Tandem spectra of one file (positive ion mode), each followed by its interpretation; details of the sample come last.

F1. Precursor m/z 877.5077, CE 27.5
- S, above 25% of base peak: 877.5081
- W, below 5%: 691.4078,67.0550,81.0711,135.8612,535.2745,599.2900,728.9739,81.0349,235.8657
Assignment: Unknown.

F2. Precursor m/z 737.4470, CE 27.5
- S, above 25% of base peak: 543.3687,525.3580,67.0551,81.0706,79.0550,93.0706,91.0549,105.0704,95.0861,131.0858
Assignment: Ion formula C40H65O12+; adduct and structure open.
Peaks: 67.0551 C5H7+; 79.0550 C6H7+; 81.0706 C6H9+; 91.0549 C7H7+; 93.0706 C7H9+; 95.0861 C7H11+; 105.0704 C8H9+; 131.0858 C10H11+; 525.3580 C33H49O5+; 543.3687 C33H51O6+ (C7H14O6 lost)

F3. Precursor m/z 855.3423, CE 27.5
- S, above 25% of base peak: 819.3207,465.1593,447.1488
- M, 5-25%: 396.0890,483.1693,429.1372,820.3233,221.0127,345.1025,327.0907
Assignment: Unassigned.

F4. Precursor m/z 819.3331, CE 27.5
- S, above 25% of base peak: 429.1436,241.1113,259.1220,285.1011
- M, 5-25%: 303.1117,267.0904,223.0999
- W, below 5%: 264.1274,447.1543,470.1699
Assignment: No annotation.

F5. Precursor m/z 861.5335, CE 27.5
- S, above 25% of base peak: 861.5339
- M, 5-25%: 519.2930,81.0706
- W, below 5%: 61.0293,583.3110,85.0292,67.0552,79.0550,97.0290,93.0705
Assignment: C46H78NaO13+; most likely C46H78O13 as [M+Na]+. No structure assigned.
Peaks: 61.0293 C2H5O2+; 67.0552 C5H7+; 79.0550 C6H7+; 81.0706 C6H9+; 85.0292 C4H5O2+; 93.0705 C7H9+; 97.0290 C5H5O2+; 519.2930 C27H44NaO8+; 861.5339 precursor

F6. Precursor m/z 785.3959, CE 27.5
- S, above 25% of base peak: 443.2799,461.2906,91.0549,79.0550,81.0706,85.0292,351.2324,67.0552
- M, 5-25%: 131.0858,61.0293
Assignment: Ion formula C39H61O16+; adduct and structure open.
Peaks: 61.0293 C2H5O2+; 67.0552 C5H7+; 79.0550 C6H7+; 81.0706 C6H9+; 85.0292 C4H5O2+; 91.0549 C7H7+; 131.0858 C10H11+; 351.2324 C24H31O2+; 443.2799 C27H39O5+; 461.2906 C27H41O6+

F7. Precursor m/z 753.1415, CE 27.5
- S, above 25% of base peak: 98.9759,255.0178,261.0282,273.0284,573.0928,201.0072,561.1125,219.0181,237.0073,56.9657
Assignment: Unassigned.

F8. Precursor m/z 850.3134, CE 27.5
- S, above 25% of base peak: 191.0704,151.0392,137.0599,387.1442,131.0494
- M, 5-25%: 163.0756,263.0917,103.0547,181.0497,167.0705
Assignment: C40H52NO19+; most likely C40H48O19 as [M+NH4]+. No structure assigned.
Peaks: 103.0547 C8H7+; 131.0494 C9H7O+; 137.0599 C8H9O2+; 151.0392 C8H7O3+; 163.0756 C10H11O2+; 167.0705 C9H11O3+; 181.0497 C9H9O4+; 191.0704 C11H11O3+; 263.0917 C14H15O5+; 387.1442 C21H23O7+

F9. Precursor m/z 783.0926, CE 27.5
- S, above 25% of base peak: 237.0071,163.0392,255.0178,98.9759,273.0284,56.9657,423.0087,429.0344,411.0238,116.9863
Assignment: Unknown.

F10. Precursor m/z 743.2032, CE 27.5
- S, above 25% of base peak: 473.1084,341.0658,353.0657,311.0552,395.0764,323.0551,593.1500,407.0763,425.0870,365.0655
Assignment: Ion formula C32H39O20+; adduct and structure open. Likely class: Flavonoids.
Peaks: 311.0552 C17H11O6+; 323.0551 C18H11O6+; 341.0658 C18H13O7+; 353.0657 C19H13O7+; 365.0655 C20H13O7+; 395.0764 C21H15O8+; 407.0763 C22H15O8+; 425.0870 C22H17O9+; 473.1084 C23H21O11+; 593.1500 C27H29O15+ (C5H10O5 lost)

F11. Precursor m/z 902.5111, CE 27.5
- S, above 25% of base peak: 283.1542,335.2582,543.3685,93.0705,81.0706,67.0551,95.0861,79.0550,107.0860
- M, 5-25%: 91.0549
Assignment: C45H76NO17+; most likely C45H72O17 as [M+NH4]+. No structure assigned.
Peaks: 67.0551 C5H7+; 79.0550 C6H7+; 81.0706 C6H9+; 91.0549 C7H7+; 93.0705 C7H9+; 95.0861 C7H11+; 107.0860 C8H11+; 283.1542 C15H23O5+; 335.2582 C21H35O3+; 543.3685 C33H51O6+

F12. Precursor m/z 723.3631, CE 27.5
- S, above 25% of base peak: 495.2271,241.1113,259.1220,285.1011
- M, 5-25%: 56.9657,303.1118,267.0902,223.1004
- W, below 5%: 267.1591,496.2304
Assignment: Unknown.

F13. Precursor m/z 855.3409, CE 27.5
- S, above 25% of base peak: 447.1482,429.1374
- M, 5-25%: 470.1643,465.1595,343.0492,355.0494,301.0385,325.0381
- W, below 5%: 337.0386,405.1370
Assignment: Unknown.

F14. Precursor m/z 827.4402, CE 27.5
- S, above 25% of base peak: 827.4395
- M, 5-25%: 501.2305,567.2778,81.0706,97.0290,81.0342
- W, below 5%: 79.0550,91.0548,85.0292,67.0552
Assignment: C40H68NaO16+; most likely C40H68O16 as [M+Na]+. No structure assigned.
Peaks: 67.0552 C5H7+; 79.0550 C6H7+; 81.0342 C5H5O+; 81.0706 C6H9+; 85.0292 C4H5O2+; 91.0548 C7H7+; 97.0290 C5H5O2+; 501.2305 C22H38NaO11+; 567.2778 C27H44NaO11+; 827.4395 precursor

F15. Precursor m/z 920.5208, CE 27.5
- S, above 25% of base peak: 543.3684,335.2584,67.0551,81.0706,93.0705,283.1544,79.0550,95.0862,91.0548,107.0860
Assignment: C45H78NO18+; most likely C45H74O18 as [M+NH4]+. No structure assigned.
Peaks: 67.0551 C5H7+; 79.0550 C6H7+; 81.0706 C6H9+; 91.0548 C7H7+; 93.0705 C7H9+; 95.0862 C7H11+; 107.0860 C8H11+; 283.1544 C15H23O5+; 335.2584 C21H35O3+; 543.3684 C33H51O6+

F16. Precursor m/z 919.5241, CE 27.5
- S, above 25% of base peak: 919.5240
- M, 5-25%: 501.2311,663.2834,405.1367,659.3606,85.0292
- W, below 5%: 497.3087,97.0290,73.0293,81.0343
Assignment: C44H80NaO18+; most likely C44H80O18 as [M+Na]+. No structure assigned.
Peaks: 73.0293 C3H5O2+; 81.0343 C5H5O+; 85.0292 C4H5O2+; 97.0290 C5H5O2+; 405.1367 C15H26NaO11+; 497.3087 C25H46NaO8+; 501.2311 C22H38NaO11+; 659.3606 C31H56NaO13+; 663.2834 C28H48NaO16+; 919.5240 precursor

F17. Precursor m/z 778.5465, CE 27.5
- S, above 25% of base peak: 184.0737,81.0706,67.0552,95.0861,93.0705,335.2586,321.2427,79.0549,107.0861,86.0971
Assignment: Precursor ion composition C44H76NO10+; no structure assigned.
Peaks: 67.0552 C5H7+; 79.0549 C6H7+; 81.0706 C6H9+; 86.0971 C5H12N+; 93.0705 C7H9+; 95.0861 C7H11+; 107.0861 C8H11+; 184.0737 C9H12O4+•; 321.2427 C20H33O3+; 335.2586 C21H35O3+

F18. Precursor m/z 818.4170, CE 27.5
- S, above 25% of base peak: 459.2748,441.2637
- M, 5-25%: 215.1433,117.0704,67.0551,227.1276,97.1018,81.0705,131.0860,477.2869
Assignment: C39H64NO17+; most likely C39H60O17 as [M+NH4]+. No structure assigned.
Peaks: 67.0551 C5H7+; 81.0705 C6H9+; 97.1018 C7H13+; 117.0704 C9H9+; 131.0860 C10H11+; 215.1433 C15H19O+; 227.1276 C12H19O4+; 441.2637 C27H37O5+; 459.2748 C27H39O6+

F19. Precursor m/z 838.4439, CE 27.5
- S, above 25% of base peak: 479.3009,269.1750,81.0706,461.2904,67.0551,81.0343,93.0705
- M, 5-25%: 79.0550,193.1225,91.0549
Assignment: C39H68NO18+; most likely C39H64O18 as [M+NH4]+. No structure assigned.
Peaks: 67.0551 C5H7+; 79.0550 C6H7+; 81.0343 C5H5O+; 81.0706 C6H9+; 91.0549 C7H7+; 93.0705 C7H9+; 193.1225 C12H17O2+; 269.1750 C15H25O4+; 461.2904 C27H41O6+; 479.3009 C27H43O7+

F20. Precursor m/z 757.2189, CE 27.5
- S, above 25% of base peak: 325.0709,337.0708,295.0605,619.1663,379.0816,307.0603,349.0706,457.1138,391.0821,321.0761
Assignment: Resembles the [M+H]+ spectrum of Vicenin 2 (O=c1cc(-c2ccc(O)cc2)oc2c(C3OC(CO)C(O)C(O)C3O)c(O)c(C3OC(CO)C(O)C(O)C3O)c(O)c12, m/z 595.1657); the precursor differs by +C6H10O5. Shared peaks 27, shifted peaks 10. Ion C33H41O20+, neutral C33H40O20. The link is tentative.
Peaks: 295.0605 C17H11O5+; 307.0603 C18H11O5+; 321.0761 C19H13O5+; 325.0709 C18H13O6+; 337.0708 C19H13O6+; 349.0706 C20H13O6+; 379.0816 C21H15O7+; 391.0821 C22H15O7+; 457.1138 C23H21O10+; 619.1663 C29H31O15+ (C4H10O5 lost)

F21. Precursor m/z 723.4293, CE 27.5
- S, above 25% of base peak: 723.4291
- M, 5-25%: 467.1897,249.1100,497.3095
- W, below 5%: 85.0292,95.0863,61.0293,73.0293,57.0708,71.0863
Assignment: C37H64NaO12+; most likely C37H64O12 as [M+Na]+. No structure assigned.
Peaks: 57.0708 C4H9+; 61.0293 C2H5O2+; 71.0863 C5H11+; 73.0293 C3H5O2+; 85.0292 C4H5O2+; 95.0863 C7H11+; 249.1100 C12H18NaO4+; 467.1897 C21H32NaO10+; 497.3095 C25H46NaO8+; 723.4291 precursor

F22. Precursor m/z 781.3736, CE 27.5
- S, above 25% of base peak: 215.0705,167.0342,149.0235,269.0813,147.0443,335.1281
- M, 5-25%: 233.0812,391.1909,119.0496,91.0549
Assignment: Unknown.

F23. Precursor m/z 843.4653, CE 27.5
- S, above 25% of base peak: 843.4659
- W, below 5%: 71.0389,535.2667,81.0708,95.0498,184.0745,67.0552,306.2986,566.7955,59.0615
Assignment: No annotation.

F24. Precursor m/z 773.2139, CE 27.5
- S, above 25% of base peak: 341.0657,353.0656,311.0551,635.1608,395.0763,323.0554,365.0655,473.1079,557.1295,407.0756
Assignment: C33H41O21+; most likely C33H40O21 as [M+H]+. No structure assigned.
Peaks: 311.0551 C17H11O6+; 323.0554 C18H11O6+; 341.0657 C18H13O7+; 353.0656 C19H13O7+; 365.0655 C20H13O7+; 395.0763 C21H15O8+; 407.0756 C22H15O8+; 473.1079 C23H21O11+; 635.1608 C29H31O16+ (C4H10O5 lost)

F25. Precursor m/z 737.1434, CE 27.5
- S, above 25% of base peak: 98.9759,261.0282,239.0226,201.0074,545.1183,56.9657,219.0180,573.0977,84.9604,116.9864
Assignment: Unknown.

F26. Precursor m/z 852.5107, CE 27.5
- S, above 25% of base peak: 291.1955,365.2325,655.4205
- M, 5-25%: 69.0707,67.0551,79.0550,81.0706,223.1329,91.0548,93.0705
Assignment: C45H74NO14+; most likely C45H70O14 as [M+NH4]+. No structure assigned.
Peaks: 67.0551 C5H7+; 69.0707 C5H9+; 79.0550 C6H7+; 81.0706 C6H9+; 91.0548 C7H7+; 93.0705 C7H9+; 223.1329 C13H19O3+; 291.1955 C18H27O3+; 365.2325 C21H33O5+; 655.4205 C39H59O8+ (C6H15NO6 lost)

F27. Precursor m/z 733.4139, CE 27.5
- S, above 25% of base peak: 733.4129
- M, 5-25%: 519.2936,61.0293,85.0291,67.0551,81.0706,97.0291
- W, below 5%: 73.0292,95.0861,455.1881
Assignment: C38H62NaO12+; most likely C38H62O12 as [M+Na]+. No structure assigned.
Peaks: 61.0293 C2H5O2+; 67.0551 C5H7+; 73.0292 C3H5O2+; 81.0706 C6H9+; 85.0291 C4H5O2+; 95.0861 C7H11+; 97.0291 C5H5O2+; 519.2936 C27H44NaO8+; 733.4129 precursor

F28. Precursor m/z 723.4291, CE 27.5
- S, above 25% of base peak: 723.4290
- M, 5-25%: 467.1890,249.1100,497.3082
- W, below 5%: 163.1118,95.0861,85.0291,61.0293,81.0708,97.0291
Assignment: C37H64NaO12+; most likely C37H64O12 as [M+Na]+. No structure assigned.
Peaks: 61.0293 C2H5O2+; 81.0708 C6H9+; 85.0291 C4H5O2+; 95.0861 C7H11+; 97.0291 C5H5O2+; 163.1118 C11H15O+; 249.1100 C12H18NaO4+; 467.1890 C21H32NaO10+; 497.3082 C25H46NaO8+; 723.4290 precursor

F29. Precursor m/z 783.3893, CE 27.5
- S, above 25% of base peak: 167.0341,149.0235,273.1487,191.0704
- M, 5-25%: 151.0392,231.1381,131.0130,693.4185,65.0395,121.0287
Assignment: Unassigned.

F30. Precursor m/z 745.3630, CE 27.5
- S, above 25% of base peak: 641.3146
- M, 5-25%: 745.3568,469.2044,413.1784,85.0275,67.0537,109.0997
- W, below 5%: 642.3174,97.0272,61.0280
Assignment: Unassigned.

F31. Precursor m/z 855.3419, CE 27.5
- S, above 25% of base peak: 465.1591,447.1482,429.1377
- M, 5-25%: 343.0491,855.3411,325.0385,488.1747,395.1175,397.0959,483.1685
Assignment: No confident match or formula.

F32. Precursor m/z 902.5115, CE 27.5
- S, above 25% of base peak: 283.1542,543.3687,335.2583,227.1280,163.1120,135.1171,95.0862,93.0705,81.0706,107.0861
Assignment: C45H76NO17+; most likely C45H72O17 as [M+NH4]+. No structure assigned.
Peaks: 81.0706 C6H9+; 93.0705 C7H9+; 95.0862 C7H11+; 107.0861 C8H11+; 135.1171 C10H15+; 163.1120 C11H15O+; 227.1280 C12H19O4+; 283.1542 C15H23O5+; 335.2583 C21H35O3+; 543.3687 C33H51O6+

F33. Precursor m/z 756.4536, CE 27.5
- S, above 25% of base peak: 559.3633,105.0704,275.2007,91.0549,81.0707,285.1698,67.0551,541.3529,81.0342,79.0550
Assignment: C39H66NO13+; most likely C39H62O13 as [M+NH4]+. No structure assigned.
Peaks: 67.0551 C5H7+; 79.0550 C6H7+; 81.0342 C5H5O+; 81.0707 C6H9+; 91.0549 C7H7+; 105.0704 C8H9+; 275.2007 C18H27O2+; 285.1698 C15H25O5+; 559.3633 C33H51O7+ (C6H15NO6 lost)

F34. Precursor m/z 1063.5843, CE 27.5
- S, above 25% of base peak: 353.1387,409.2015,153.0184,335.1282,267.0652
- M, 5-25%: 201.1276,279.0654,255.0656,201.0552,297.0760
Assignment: Not annotated.

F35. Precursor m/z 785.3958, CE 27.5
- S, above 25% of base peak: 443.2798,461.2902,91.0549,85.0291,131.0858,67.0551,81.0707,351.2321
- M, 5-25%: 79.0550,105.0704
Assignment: Ion formula C39H61O16+; adduct and structure open.
Peaks: 67.0551 C5H7+; 79.0550 C6H7+; 81.0707 C6H9+; 85.0291 C4H5O2+; 91.0549 C7H7+; 105.0704 C8H9+; 131.0858 C10H11+; 351.2321 C24H31O2+; 443.2798 C27H39O5+; 461.2902 C27H41O6+

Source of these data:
Organism listed for the study: Rhynchosia volubilis
MS platform: Q Exactive
Data set: Reference metabolome of Rhynchosia volubilis, several tissues, redundant spectra removed
